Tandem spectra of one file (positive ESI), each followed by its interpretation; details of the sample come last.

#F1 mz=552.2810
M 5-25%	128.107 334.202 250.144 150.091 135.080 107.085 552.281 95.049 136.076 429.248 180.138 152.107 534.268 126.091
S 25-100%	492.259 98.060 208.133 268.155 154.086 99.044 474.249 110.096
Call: Ion formula C28H42NO10+; adduct and structure open. RT = 5.9 min

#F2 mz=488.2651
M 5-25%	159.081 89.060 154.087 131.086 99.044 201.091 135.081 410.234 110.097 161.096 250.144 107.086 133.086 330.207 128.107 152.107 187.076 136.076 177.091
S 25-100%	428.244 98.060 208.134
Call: Ion formula C27H38NO7+; adduct and structure open. RT = 5.9 min

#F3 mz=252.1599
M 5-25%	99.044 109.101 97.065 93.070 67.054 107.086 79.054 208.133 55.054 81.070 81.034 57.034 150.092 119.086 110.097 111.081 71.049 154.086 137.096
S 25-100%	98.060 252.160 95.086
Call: Main product ions: 99.044 C5H7O2+, 98.060 C5H8NO+, 95.086 C7H11+. Ion formula C14H22NO3+; adduct and structure open. Possibly formed in the source. RT = 5.9 min

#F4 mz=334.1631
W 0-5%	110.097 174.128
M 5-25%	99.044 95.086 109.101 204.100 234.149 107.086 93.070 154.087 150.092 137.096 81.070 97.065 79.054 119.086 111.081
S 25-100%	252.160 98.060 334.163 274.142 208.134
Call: C16H25NNaO5+; most likely C16H25NO5 as [M+Na]+. No structure assigned. RT = 5.9 min

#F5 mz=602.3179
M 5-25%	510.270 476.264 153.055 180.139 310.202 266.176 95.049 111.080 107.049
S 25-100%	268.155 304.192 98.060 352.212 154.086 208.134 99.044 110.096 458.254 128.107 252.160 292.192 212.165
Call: Ion formula C29H48NO12+; adduct and structure open. RT = 6.0 min

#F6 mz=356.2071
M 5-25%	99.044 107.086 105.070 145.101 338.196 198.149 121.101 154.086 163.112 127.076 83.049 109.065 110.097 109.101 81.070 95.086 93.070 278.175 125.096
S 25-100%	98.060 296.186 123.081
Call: Fragments: 296.186 C16H26NO4+, 98.060 C5H8NO+. Ion formula C18H30NO6+; adduct and structure open. RT = 6.0 min

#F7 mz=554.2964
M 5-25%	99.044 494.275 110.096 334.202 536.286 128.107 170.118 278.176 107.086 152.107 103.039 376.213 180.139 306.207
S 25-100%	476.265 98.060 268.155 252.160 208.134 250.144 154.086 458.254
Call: Fragments: 476.265 C26H38NO7+, 268.155 C14H22NO4+, 98.060 C5H8NO+. Ion formula C28H44NO10+; adduct and structure open. RT = 6.0 min

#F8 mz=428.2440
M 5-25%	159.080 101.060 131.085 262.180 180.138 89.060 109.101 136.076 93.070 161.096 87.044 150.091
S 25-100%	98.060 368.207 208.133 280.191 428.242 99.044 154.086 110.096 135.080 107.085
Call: Ion formula C25H34NO5+; adduct and structure open. RT = 6.0 min

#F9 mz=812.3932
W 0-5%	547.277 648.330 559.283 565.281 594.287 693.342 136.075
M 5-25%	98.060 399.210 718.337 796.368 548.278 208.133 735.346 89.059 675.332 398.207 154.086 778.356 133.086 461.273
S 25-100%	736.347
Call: Unknown. RT = 6.0 min

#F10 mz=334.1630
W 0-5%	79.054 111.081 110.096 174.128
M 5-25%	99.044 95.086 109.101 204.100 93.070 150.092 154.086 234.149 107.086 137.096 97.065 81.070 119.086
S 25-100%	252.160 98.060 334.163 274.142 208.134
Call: C16H25NNaO5+; most likely C16H25NO5 as [M+Na]+. No structure assigned. RT = 6.0 min

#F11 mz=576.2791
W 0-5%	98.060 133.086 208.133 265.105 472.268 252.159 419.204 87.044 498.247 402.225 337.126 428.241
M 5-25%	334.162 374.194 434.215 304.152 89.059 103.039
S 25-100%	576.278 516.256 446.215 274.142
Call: Fragments: 516.256 C26H39NNaO8+, 446.215 C22H33NNaO7+, 434.215 C21H33NNaO7+, 374.194 C19H29NNaO5+, 334.162 C16H25NNaO5+, 274.142 C14H21NNaO3+. C28H43NNaO10+; most likely C28H43NO10 as [M+Na]+. No structure assigned. RT = 6.0 min

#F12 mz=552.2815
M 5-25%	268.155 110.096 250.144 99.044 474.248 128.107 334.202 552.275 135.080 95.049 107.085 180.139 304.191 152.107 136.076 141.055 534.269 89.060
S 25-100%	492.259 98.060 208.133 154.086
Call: Ion formula C28H42NO10+; adduct and structure open. RT = 6.0 min

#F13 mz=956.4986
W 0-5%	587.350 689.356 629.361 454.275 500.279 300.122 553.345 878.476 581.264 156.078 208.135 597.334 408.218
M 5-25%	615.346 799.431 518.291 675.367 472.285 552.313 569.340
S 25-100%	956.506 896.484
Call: Unassigned. RT = 6.0 min

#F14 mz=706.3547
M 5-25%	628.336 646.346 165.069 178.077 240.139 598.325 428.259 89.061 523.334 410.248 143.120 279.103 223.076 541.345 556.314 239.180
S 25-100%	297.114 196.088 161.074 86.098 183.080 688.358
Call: No confident match or formula. RT = 6.1 min

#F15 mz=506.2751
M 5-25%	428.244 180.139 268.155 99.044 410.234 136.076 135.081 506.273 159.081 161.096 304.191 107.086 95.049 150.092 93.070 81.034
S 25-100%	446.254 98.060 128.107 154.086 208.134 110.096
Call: C27H40NO8+; most likely C27H39NO8 as [M+H]+. No structure assigned. Likely class: Fatty Acyls. RT = 6.1 min

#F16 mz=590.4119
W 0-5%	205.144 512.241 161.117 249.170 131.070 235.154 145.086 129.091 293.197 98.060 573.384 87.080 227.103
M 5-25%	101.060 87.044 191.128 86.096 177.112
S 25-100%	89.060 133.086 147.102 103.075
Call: C27H60NO12+; most likely C27H56O12 as [M+NH4]+. No structure assigned. Likely class: Organooxygen compounds. RT = 6.1 min

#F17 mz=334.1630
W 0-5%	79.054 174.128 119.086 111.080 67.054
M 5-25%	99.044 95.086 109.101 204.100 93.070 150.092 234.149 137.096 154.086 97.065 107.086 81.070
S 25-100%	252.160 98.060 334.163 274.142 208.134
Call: C16H25NNaO5+; most likely C16H25NO5 as [M+Na]+. No structure assigned. RT = 6.1 min

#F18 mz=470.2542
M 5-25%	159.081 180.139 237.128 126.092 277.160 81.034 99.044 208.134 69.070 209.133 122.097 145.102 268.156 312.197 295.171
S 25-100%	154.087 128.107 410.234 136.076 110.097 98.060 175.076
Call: Ion formula C27H36NO6+; adduct and structure open. RT = 6.1 min

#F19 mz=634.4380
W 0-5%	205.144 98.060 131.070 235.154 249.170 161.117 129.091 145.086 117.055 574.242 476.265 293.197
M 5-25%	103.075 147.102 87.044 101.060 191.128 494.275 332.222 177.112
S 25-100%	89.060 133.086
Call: C29H64NO13+; most likely C29H60O13 as [M+NH4]+. No structure assigned. Likely class: Organooxygen compounds. RT = 6.1 min

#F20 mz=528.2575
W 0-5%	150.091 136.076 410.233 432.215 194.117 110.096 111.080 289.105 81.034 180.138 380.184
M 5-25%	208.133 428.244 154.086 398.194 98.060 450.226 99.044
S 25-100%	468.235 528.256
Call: Fragments: 468.235 C25H35NNaO6+, 208.133 C12H18NO2+. C27H39NNaO8+; most likely C27H39NO8 as [M+Na]+. No structure assigned. Likely class: Fatty Acyls. RT = 6.1 min.
Possible structures for C27H39NO8 [M+Na]+ (probability): 0.14 CC(=O)OC(C)C=CC(=O)NC1CC(C)C(CC=C(C)C=CC2OC(C)(O)CC3(CO3)C2=O)OC1C (in silico) | 0.05 CC(=O)OC(C)C=CC(=O)NC1CC(C)C(CC=C(C)C=CC2OC(CC=O)CC3(CO3)O2)OC1C | 0.03 CC(=O)OC(C)C=CC(=O)NC1CC(C)C(CC=C(C)C=CC2OC(C)=C(O)C3(CO3)C2O)OC1C (in silico) | 0.78 none of these

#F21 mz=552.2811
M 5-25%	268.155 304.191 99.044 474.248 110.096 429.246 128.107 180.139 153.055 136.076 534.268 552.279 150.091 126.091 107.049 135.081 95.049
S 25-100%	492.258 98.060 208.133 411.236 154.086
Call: Main product ions: 492.258 C26H38NO8+, 98.060 C5H8NO+. Ion formula C28H42NO10+; adduct and structure open. RT = 6.1 min

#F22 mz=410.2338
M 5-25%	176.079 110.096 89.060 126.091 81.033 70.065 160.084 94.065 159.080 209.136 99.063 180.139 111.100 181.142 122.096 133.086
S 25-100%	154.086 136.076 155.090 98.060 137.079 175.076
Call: Ion formula C25H32NO4+; adduct and structure open. Another ion of the same compound would help confirm this. RT = 6.1 min

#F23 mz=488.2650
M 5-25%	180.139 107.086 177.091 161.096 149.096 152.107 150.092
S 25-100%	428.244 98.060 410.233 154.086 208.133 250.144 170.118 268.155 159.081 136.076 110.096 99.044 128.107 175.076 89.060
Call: Ion formula C27H38NO7+; adduct and structure open. RT = 6.1 min

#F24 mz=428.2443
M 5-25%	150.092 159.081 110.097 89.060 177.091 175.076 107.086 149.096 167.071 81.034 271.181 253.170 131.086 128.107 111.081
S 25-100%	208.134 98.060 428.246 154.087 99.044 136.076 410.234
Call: Ion formula C25H34NO5+; adduct and structure open. RT = 6.1 min

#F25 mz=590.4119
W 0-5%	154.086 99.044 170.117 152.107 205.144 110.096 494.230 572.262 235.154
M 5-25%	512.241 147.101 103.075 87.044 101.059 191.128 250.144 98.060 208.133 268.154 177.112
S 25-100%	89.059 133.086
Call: C27H60NO12+; most likely C27H56O12 as [M+NH4]+. No structure assigned. Likely class: Organooxygen compounds. RT = 6.2 min

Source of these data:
Organism or sample type: Burkholderia
Instrument: Orbitrap ID-X
Preparation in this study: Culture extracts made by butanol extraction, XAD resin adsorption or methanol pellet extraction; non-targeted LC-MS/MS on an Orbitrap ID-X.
Sample: method: Orbitrap ID-X LC-MS/MS; extract: XAD resin
Data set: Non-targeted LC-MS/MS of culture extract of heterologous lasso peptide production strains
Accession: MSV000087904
